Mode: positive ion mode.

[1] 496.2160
87.044 36 C4H7O2+
89.059 100 C4H9O2+
95.085 7 C7H11+
102.067 9
103.038 72 C4H7O3+
103.075 7 C5H11O2+
109.064 15 C7H9O+
133.085 63 C6H13O3+
163.075 7 C10H11O2+
177.089 8 C11H13O2+
177.111 23 C8H17O4+
221.137 8 C10H21O5+
369.169 12 C22H25O5+
397.161 8 C23H25O6+ (CH9NO4 lost)
415.174 8 C23H27O7+ (CH7NO3 lost)
433.185 8 C23H29O8+ (CH5NO2 lost)
443.164 9
461.178 29 C24H29O9+ (H2O + NH3 lost)
Likely formula C24H30O10 ([M+NH4]+, ion C24H34NO10+). Eluted at 331 s.

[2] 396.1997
241.121 29
269.152 26 C18H21O2+
273.111 19
287.126 23 C17H19O4+
287.162 22 C18H23O3+
297.147 33 C19H21O3+ (CH9NO4 lost)
301.141 23 C18H21O4+ (C2H9NO3 lost)
315.120 29 C18H19O5+ (C2H11NO2 lost)
315.157 68 C19H23O4+ (CH7NO3 lost)
319.153 19 C18H23O5+ (C2H7NO2 lost)
333.131 37 C18H21O6+ (C2H9NO lost)
333.168 44 C19H25O5+ (CH5NO2 lost)
343.116 19
343.152 63 C20H23O5+ (2 H2O + NH3 lost)
361.125 49
361.163 100 C20H25O6+ (H2O + NH3 lost)
379.132 48
379.177 72
Likely formula C20H26O7 ([M+NH4]+, ion C20H30NO7+). Eluted at 331 s.

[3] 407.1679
119.085 10 C9H11+
135.080 19 C9H11O+
161.096 11 C11H13O+
187.112 22 C13H15O+
243.101 10 C15H15O3+
301.141 11 C18H21O4+
325.141 20 C20H21O4+ (CH6O4 lost)
325.176 10
329.138 10 C19H21O5+ (C2H6O3 lost)
343.154 27 C20H23O5+ (CH2O2 + H2O lost)
343.191 17
361.163 26 C20H25O6+ (CH2O2 lost)
371.144 10
371.183 22
389.115 11
389.156 34 C21H25O7+ (H2O lost)
389.196 19
407.168 100 C21H27O8+ precursor
Ion formula C21H27O8+; adduct and structure open. Eluted at 328 s.

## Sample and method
Source given for the study: environmental samples
Acquired on: Q Exactive
Study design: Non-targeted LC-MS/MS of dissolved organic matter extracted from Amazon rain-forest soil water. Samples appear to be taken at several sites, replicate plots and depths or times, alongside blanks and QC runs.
Setting: Amazon rain-forest soil
Material: soil dissolved organic matter
Extract: solid phase extraction (PPL), methanol
Method: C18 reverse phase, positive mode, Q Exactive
Study: Soil DOM
MassIVE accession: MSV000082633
